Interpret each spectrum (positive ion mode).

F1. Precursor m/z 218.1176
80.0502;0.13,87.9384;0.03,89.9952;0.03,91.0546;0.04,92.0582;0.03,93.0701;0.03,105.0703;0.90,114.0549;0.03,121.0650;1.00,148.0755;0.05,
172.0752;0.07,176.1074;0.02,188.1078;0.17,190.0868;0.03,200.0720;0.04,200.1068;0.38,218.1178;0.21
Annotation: Likely formula C13H15NO2 ([M+H]+, ion C13H16NO2+). RT = 174 s.
Chance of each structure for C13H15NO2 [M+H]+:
  OCc1cccn1CCc1ccc(O)cc1 (in silico) 0.14
  [4-[[3-(hydroxymethyl)pyrrol-1-yl]methyl]phenyl]methanol, OCc1ccc(Cn2ccc(CO)c2)cc1 0.05
  not listed 0.81
Assigned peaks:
  218.1178 C13H16NO2+ precursor
  200.1068 C13H14NO+ (H2O lost)
  188.1078 C12H14NO+ (CH2O lost)
  172.0752 C11H10NO+ (C2H6O lost)
  148.0755 C9H10NO+ (C4H6O lost)
  121.0650 C8H9O+ (C5H7NO lost)
  105.0703 C8H9+
  91.0546 C7H7+
  80.0502 C5H6N+

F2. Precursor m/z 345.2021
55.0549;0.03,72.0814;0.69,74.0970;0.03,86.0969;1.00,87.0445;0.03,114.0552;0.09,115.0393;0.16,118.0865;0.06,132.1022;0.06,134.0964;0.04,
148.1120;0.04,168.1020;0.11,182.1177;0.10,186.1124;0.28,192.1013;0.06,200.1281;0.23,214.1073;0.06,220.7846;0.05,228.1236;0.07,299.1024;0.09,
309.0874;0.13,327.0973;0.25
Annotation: Likely formula C16H28N2O6 ([M+H]+, ion C16H29N2O6+). Class: Carboxylic acids and derivatives. RT = 175 s.
Assigned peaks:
  228.1236 C11H18NO4+
  214.1073 C10H16NO4+
  200.1281 C10H18NO3+
  186.1124 C9H16NO3+
  182.1177 C10H16NO2+
  168.1020 C9H14NO2+
  134.0964 C9H12N+
  132.1022 C6H14NO2+
  118.0865 C5H12NO2+
  115.0393 C5H7O3+
  114.0552 C5H8NO2+
  86.0969 C5H12N+
  72.0814 C4H10N+

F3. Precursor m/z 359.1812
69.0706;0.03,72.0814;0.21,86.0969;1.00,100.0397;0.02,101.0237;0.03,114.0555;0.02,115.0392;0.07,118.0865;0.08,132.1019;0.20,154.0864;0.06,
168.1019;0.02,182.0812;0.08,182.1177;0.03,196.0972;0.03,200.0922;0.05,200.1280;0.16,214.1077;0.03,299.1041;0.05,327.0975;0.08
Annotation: Likely formula C16H26N2O7 ([M+H]+, ion C16H27N2O7+). Class: Carboxylic acids and derivatives. RT = 176 s.
Assigned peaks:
  200.1280 C10H18NO3+
  200.0922 C9H14NO4+
  182.0812 C9H12NO3+
  154.0864 C8H12NO2+
  132.1019 C6H14NO2+
  118.0865 C5H12NO2+
  115.0392 C5H7O3+
  86.0969 C5H12N+
  72.0814 C4H10N+

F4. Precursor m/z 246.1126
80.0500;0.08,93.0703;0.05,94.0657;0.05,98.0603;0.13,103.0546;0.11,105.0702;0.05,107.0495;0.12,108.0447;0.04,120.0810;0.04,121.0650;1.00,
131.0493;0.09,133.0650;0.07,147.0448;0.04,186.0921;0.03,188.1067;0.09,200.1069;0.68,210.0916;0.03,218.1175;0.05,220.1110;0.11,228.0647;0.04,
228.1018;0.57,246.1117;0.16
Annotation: The ion is C14H16NO3+. RT = 176 s.
Assigned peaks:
  246.1117 C14H16NO3+ precursor
  228.1018 C14H14NO2+ (H2O lost)
  218.1175 C13H16NO2+ (CO lost)
  200.1069 C13H14NO+ (CH2O2 lost)
  188.1067 C12H14NO+ (C2H2O2 lost)
  147.0448 C9H7O2+ (C5H9NO lost)
  133.0650 C9H9O+
  131.0493 C9H7O+
  121.0650 C8H9O+
  120.0810 C8H10N+
  107.0495 C7H7O+
  105.0702 C8H9+
  103.0546 C8H7+
  98.0603 C5H8NO+
  94.0657 C6H8N+
  93.0703 C7H9+
  80.0500 C5H6N+

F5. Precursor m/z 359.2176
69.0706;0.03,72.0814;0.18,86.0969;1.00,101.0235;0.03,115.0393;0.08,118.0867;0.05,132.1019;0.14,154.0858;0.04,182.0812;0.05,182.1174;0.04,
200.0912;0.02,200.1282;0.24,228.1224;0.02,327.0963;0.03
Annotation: Likely formula C17H30N2O6 ([M+H]+, ion C17H31N2O6+). Class: Carboxylic acids and derivatives. RT = 176 s.
Chance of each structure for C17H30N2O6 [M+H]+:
  CCC(C)C(NC(=O)C(NC(=O)CCCC(=O)O)C(C)CC)C(=O)O (in silico) 0.12
  not listed 0.88
Assigned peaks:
  200.1282 C10H18NO3+
  182.1174 C10H16NO2+
  182.0812 C9H12NO3+
  132.1019 C6H14NO2+
  118.0867 C5H12NO2+
  115.0393 C5H7O3+
  86.0969 C5H12N+
  72.0814 C4H10N+

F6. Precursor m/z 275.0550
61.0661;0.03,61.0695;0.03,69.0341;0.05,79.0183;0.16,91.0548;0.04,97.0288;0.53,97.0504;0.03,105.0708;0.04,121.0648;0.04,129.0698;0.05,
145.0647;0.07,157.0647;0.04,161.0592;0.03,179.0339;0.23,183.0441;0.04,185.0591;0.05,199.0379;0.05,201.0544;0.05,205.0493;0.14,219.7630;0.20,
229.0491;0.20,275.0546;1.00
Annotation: The ion is C14H11O6+. RT = 177 s.
Assigned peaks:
  275.0546 C14H11O6+ precursor
  229.0491 C13H9O4+ (CH2O2 lost)
  205.0493 C11H9O4+ (C3H2O2 lost)
  201.0544 C12H9O3+ (C2H2O3 lost)
  183.0441 C12H7O2+ (C2H4O4 lost)
  179.0339 C9H7O4+ (C5H4O2 lost)
  161.0592 C10H9O2+
  157.0647 C11H9O+
  145.0647 C10H9O+
  129.0698 C10H9+
  97.0288 C5H5O2+
  91.0548 C7H7+
  79.0183 C5H3O+
  69.0341 C4H5O+

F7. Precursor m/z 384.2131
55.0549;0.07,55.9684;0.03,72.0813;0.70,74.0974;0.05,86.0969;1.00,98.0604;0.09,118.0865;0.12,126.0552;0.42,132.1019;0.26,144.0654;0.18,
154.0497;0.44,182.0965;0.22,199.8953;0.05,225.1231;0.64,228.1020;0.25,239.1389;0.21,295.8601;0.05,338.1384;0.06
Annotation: The ion is C18H30N3O6+. RT = 177 s.
Assigned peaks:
  239.1389 C12H19N2O3+
  225.1231 C11H17N2O3+
  182.0965 C13H12N+
  154.0497 C7H8NO3+
  144.0654 C6H10NO3+
  132.1019 C6H14NO2+
  126.0552 C6H8NO2+
  118.0865 C5H12NO2+
  98.0604 C5H8NO+
  86.0969 C5H12N+
  74.0974 C4H12N+
  72.0813 C4H10N+
  55.0549 C4H7+

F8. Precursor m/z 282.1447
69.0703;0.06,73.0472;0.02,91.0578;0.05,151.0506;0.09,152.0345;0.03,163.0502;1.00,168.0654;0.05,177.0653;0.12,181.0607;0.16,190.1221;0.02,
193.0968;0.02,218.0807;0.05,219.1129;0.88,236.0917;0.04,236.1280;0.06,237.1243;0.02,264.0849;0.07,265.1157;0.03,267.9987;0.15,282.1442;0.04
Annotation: Likely formula C13H19N3O4 ([M+H]+, ion C13H20N3O4+). Class: Carboxylic acids and derivatives. RT = 178 s.
Assigned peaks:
  282.1442 C13H20N3O4+ precursor
  236.0917 C12H14NO4+ (CH6N2 lost)
  219.1129 C12H15N2O2+ (CH5NO2 lost)
  218.0807 C12H12NO3+ (CH8N2O lost)
  181.0607 C8H9N2O3+
  168.0654 C8H10NO3+
  163.0502 C8H7N2O2+
  151.0506 C7H7N2O2+
  69.0703 C5H9+

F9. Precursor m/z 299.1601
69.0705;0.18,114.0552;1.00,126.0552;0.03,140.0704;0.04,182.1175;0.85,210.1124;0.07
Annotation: Tentative composition C14H23N2O5+. Class: Carboxylic acids and derivatives. RT = 178 s.
Assigned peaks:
  210.1124 C11H16NO3+ (C3H7NO2 lost)
  182.1175 C10H16NO2+
  114.0552 C5H8NO2+
  69.0705 C5H9+

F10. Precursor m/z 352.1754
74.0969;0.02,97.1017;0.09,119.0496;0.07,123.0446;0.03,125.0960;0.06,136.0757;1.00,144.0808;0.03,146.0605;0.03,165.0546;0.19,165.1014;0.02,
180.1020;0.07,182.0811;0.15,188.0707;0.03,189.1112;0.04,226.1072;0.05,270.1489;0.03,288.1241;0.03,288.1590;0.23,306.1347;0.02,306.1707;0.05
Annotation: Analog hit: 3-hydroxynonanoyl tyrosine | CCCCCCC(O)CC(=O)NC(Cc1ccc(O)cc1)C(=O)O | [M+H]+ | delta +13.9793 | +O -H2. (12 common, 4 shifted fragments) Ion C18H26NO6+, neutral C18H25NO6. The link is tentative. RT = 178 s.
Assigned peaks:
  306.1707 C17H24NO4+ (CH2O2 lost)
  182.0811 C9H12NO3+
  165.0546 C9H9O3+
  136.0757 C8H10NO+
  125.0960 C8H13O+
  123.0446 C7H7O2+
  119.0496 C8H7O+
  97.1017 C7H13+

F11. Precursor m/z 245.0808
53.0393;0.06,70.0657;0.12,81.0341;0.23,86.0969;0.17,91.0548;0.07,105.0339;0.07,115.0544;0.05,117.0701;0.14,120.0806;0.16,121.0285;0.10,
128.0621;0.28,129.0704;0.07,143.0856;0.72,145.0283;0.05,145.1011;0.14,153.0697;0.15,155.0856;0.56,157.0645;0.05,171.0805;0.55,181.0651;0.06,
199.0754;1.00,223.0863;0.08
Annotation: Best formula C14H12O4 as [M+H]+; not identified further. RT = 179 s.
Assigned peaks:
  199.0754 C13H11O2+ (CH2O2 lost)
  181.0651 C13H9O+ (CH2O2 + H2O lost)
  171.0805 C12H11O+ (C2H2O3 lost)
  157.0645 C11H9O+ (C3H4O3 lost)
  155.0856 C12H11+ (C2H2O4 lost)
  153.0697 C12H9+ (C2H4O4 lost)
  145.1011 C11H13+ (C3O4 lost)
  145.0283 C9H5O2+
  143.0856 C11H11+
  129.0704 C10H9+
  128.0621 C10H8+•
  121.0285 C7H5O2+
  117.0701 C9H9+
  115.0544 C9H7+
  105.0339 C7H5O+
  91.0548 C7H7+
  81.0341 C5H5O+
  53.0393 C4H5+

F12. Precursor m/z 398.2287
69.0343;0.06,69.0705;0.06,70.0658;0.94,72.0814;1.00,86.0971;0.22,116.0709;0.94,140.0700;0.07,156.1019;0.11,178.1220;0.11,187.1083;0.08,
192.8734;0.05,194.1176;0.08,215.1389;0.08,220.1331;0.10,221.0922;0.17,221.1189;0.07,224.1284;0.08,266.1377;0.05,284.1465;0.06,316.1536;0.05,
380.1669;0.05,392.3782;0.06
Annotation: Likely formula C19H31N3O6 ([M+H]+, ion C19H32N3O6+). Class: Carboxylic acids and derivatives. RT = 180 s.
Assigned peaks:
  224.1284 C12H18NO3+
  221.0922 C11H13N2O3+
  220.1331 C13H18NO2+
  215.1389 C10H19N2O3+
  194.1176 C11H16NO2+
  187.1083 C8H15N2O3+
  156.1019 C8H14NO2+
  140.0700 C7H10NO2+
  116.0709 C5H10NO2+
  86.0971 C5H12N+
  72.0814 C4H10N+
  70.0658 C4H8N+
  69.0705 C5H9+
  69.0343 C4H5O+

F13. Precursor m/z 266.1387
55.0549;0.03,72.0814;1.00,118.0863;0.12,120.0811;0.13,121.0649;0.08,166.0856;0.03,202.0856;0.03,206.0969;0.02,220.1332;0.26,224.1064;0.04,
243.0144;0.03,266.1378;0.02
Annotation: The ion is C14H20NO4+. Class: Carboxylic acids and derivatives. RT = 181 s.
Assigned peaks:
  266.1378 C14H20NO4+ precursor
  220.1332 C13H18NO2+ (CH2O2 lost)
  121.0649 C8H9O+
  120.0811 C8H10N+
  118.0863 C5H12NO2+
  72.0814 C4H10N+

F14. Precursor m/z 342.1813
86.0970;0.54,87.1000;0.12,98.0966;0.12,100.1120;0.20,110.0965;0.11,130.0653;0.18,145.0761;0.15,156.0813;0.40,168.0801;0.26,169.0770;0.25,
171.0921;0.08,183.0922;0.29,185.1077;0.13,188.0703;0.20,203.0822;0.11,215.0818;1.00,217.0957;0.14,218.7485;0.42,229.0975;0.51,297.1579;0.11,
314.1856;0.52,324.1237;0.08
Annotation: Likely formula C19H23N3O3 ([M+H]+, ion C19H24N3O3+). RT = 181 s.
Assigned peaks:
  229.0975 C13H13N2O2+
  215.0818 C12H11N2O2+
  203.0822 C11H11N2O2+
  188.0703 C11H10NO2+
  185.1077 C12H13N2+
  183.0922 C12H11N2+
  171.0921 C11H11N2+
  169.0770 C11H9N2+
  156.0813 C11H10N+
  145.0761 C9H9N2+
  130.0653 C9H8N+
  110.0965 C7H12N+
  100.1120 C6H14N+
  98.0966 C6H12N+
  86.0970 C5H12N+

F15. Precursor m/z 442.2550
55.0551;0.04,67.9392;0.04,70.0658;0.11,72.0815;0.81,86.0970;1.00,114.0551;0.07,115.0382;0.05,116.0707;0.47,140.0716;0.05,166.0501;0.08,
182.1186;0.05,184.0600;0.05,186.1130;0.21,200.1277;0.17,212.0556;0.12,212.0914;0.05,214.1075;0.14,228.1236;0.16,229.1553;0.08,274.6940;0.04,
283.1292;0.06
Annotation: Likely formula C21H35N3O7 ([M+H]+, ion C21H36N3O7+). Class: Carboxylic acids and derivatives. RT = 181 s.
Assigned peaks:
  283.1292 C13H19N2O5+
  229.1553 C11H21N2O3+
  228.1236 C11H18NO4+
  214.1075 C10H16NO4+
  212.0914 C10H14NO4+
  212.0556 C9H10NO5+
  200.1277 C10H18NO3+
  186.1130 C9H16NO3+
  184.0600 C8H10NO4+
  182.1186 C10H16NO2+
  166.0501 C8H8NO3+
  140.0716 C7H10NO2+
  116.0707 C5H10NO2+
  114.0551 C5H8NO2+
  86.0970 C5H12N+
  72.0815 C4H10N+
  70.0658 C4H8N+

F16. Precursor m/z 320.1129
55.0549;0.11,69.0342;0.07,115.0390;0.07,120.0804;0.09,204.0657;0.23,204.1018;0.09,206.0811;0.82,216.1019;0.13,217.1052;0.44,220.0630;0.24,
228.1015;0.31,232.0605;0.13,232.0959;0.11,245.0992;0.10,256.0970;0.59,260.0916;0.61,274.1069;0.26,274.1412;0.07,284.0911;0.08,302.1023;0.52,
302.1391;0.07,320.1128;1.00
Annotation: Likely formula C16H17NO6 ([M+H]+, ion C16H18NO6+). RT = 182 s.
Assigned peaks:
  320.1128 C16H18NO6+ precursor
  302.1023 C16H16NO5+ (H2O lost)
  260.0916 C14H14NO4+ (C2H4O2 lost)
  256.0970 C15H14NO3+ (CH2O2 + H2O lost)
  232.0605 C12H10NO4+ (C4H8O2 lost)
  228.1015 C14H14NO2+ (C2H4O4 lost)
  216.1019 C13H14NO2+
  206.0811 C11H12NO3+
  204.1018 C12H14NO2+
  204.0657 C11H10NO3+
  120.0804 C8H10N+
  115.0390 C5H7O3+
  69.0342 C4H5O+
  55.0549 C4H7+

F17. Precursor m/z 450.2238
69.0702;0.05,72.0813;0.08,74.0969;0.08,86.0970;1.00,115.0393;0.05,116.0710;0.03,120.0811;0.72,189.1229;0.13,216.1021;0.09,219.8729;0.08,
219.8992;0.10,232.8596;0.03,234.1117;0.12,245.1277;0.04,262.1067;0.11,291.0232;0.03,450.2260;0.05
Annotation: Likely formula C22H31N3O7 ([M+H]+, ion C22H32N3O7+). Class: Polypeptides. RT = 183 s.
Assigned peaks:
  450.2260 C22H32N3O7+ precursor
  216.1021 C13H14NO2+
  189.1229 C8H17N2O3+
  120.0811 C8H10N+
  115.0393 C5H7O3+
  86.0970 C5H12N+
  74.0969 C4H12N+
  72.0813 C4H10N+
  69.0702 C5H9+

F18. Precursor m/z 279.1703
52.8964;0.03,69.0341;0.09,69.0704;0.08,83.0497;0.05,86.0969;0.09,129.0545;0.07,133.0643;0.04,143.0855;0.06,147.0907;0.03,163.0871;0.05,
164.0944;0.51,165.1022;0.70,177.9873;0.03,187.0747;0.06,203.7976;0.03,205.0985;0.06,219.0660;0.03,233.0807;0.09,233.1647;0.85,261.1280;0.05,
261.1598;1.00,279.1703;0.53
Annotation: Likely formula C15H22N2O3 ([M+H]+, ion C15H23N2O3+). RT = 183 s.
Assigned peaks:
  279.1703 C15H23N2O3+ precursor
  261.1598 C15H21N2O2+ (H2O lost)
  233.1647 C14H21N2O+ (CH2O2 lost)
  205.0985 C11H13N2O2+ (C4H10O lost)
  165.1022 C9H13N2O+
  164.0944 C9H12N2O+•
  163.0871 C9H11N2O+
  143.0855 C11H11+
  129.0545 C6H9O3+
  86.0969 C5H12N+
  83.0497 C5H7O+
  69.0704 C5H9+
  69.0341 C4H5O+

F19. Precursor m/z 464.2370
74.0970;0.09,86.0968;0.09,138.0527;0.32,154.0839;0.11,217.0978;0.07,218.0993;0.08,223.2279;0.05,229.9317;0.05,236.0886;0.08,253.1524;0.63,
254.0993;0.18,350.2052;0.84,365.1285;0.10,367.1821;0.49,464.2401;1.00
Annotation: Likely formula C21H35N3O7 ([M+Na]+, ion C21H35N3NaO7+). Class: Carboxylic acids and derivatives. This ion alone may not settle the call. RT = 184 s.
Assigned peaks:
  464.2401 C21H35N3NaO7+ precursor
  350.2052 C16H29N3NaO4+
  254.0993 C7H16N3O7+
  253.1524 C11H22N2NaO3+
  236.0886 C7H14N3O6+
  217.0978 C12H13N2O2+
  154.0839 C6H13NNaO2+
  138.0527 C5H9NNaO2+
  86.0968 C5H12N+
  74.0970 C4H12N+

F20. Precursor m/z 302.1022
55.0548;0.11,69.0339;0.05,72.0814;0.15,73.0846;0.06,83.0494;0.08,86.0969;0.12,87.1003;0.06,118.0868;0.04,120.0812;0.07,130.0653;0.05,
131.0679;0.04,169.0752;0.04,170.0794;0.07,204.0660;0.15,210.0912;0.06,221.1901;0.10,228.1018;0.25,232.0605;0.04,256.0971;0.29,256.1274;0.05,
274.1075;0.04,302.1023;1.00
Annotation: The ion is C16H16NO5+. This ion alone may not settle the call. RT = 184 s.
Assigned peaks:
  302.1023 C16H16NO5+ precursor
  274.1075 C15H16NO4+ (CO lost)
  256.0971 C15H14NO3+ (CH2O2 lost)
  232.0605 C12H10NO4+ (C4H6O lost)
  228.1018 C14H14NO2+ (C2H2O3 lost)
  210.0912 C14H12NO+ (C2H4O4 lost)
  204.0660 C11H10NO3+ (C5H6O2 lost)
  130.0653 C9H8N+
  120.0812 C8H10N+
  83.0494 C5H7O+
  72.0814 C4H10N+
  69.0339 C4H5O+
  55.0548 C4H7+

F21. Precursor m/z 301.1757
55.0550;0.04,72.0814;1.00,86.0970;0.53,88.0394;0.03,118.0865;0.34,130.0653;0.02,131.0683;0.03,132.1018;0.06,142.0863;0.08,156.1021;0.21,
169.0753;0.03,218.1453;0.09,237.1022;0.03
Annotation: Likely formula C14H24N2O5 ([M+H]+, ion C14H25N2O5+). Class: Carboxylic acids and derivatives. RT = 186 s.
Assigned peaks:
  156.1021 C8H14NO2+
  142.0863 C7H12NO2+
  132.1018 C6H14NO2+
  118.0865 C5H12NO2+
  86.0970 C5H12N+
  72.0814 C4H10N+
  55.0550 C4H7+

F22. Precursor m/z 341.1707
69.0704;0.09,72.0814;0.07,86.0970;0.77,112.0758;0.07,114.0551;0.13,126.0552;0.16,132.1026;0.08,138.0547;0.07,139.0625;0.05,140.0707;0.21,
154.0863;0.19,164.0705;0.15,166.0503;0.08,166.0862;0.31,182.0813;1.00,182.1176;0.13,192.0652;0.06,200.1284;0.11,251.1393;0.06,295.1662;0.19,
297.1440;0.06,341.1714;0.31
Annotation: The ion is C16H25N2O6+. Class: Carboxylic acids and derivatives. RT = 186 s.
Assigned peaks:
  341.1714 C16H25N2O6+ precursor
  295.1662 C15H23N2O4+ (CH2O2 lost)
  251.1393 C13H19N2O3+ (C3H6O3 lost)
  200.1284 C10H18NO3+
  192.0652 C10H10NO3+
  182.1176 C10H16NO2+
  182.0813 C9H12NO3+
  166.0862 C9H12NO2+
  166.0503 C8H8NO3+
  164.0705 C9H10NO2+
  154.0863 C8H12NO2+
  140.0707 C7H10NO2+
  138.0547 C7H8NO2+
  132.1026 C6H14NO2+
  126.0552 C6H8NO2+
  114.0551 C5H8NO2+
  112.0758 C6H10NO+
  86.0970 C5H12N+
  72.0814 C4H10N+
  69.0704 C5H9+

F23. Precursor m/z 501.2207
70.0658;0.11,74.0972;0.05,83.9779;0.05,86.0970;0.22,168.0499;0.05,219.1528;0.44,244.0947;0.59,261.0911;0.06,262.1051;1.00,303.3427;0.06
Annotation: The ion is C24H34N2NaO8+. RT = 187 s.
Assigned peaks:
  262.1051 C12H17NNaO4+
  261.0911 C18H13O2+
  244.0947 C12H15NNaO3+
  168.0499 C4H10NO6+
  86.0970 C5H12N+
  74.0972 C4H12N+
  70.0658 C4H8N+

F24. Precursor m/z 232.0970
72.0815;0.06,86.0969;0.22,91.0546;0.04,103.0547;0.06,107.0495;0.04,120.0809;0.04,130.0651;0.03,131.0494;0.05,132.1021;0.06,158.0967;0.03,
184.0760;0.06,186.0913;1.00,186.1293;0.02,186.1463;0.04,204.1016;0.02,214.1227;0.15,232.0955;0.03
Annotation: The ion is C13H14NO3+. RT = 188 s.
Chance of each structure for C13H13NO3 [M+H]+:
  2-(but-3-ynoylamino)-3-phenylpropanoic acid, C#CCC(=O)NC(Cc1ccccc1)C(=O)O 0.08
  2-(furan-2-ylamino)-3-phenylpropanoic acid, O=C(O)C(Cc1ccccc1)Nc1ccco1 0.07
  O=C(O)C(Cc1ccccc1)N1CC=CC1=O (in silico) 0.03
  not listed 0.82
Assigned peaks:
  232.0955 C13H14NO3+ precursor
  186.0913 C12H12NO+ (CH2O2 lost)
  184.0760 C12H10NO+ (CH4O2 lost)
  131.0494 C9H7O+
  120.0809 C8H10N+
  103.0547 C8H7+
  91.0546 C7H7+

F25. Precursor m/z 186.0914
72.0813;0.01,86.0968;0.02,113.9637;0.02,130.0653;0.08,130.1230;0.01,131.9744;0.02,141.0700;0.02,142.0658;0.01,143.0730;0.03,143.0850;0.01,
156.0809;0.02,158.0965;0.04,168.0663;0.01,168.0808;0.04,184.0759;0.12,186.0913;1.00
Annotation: Formula only (level 4): ion C12H12NO+; adduct uncertain. Co-elutes with F24, which gives this ion as a fragment: possibly formed in the source. RT = 189 s.
Assigned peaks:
  186.0913 C12H12NO+ precursor
  168.0808 C12H10N+ (H2O lost)
  158.0965 C11H12N+ (CO lost)
  156.0809 C11H10N+ (CH2O lost)
  143.0850 C11H11+ (HNCO lost)
  143.0730 C10H9N+•
  142.0658 C10H8N+ (C2H4O lost)
  141.0700 C11H9+ (CH3NO lost)
  130.0653 C9H8N+ (C3H4O lost)

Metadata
Listed for the study as a whole: Botrytis cinerea, Bacillus subtilis
MS platform: Q Exactive HF
Preparation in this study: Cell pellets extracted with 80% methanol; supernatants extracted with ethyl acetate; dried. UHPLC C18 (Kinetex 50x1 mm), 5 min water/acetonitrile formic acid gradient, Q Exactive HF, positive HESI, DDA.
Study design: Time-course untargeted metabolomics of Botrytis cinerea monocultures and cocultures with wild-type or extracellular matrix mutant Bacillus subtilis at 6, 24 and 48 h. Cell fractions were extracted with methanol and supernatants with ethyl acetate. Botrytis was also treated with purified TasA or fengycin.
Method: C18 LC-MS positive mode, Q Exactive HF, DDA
Study: Botrytis-Bacillus - Interaction
Tags: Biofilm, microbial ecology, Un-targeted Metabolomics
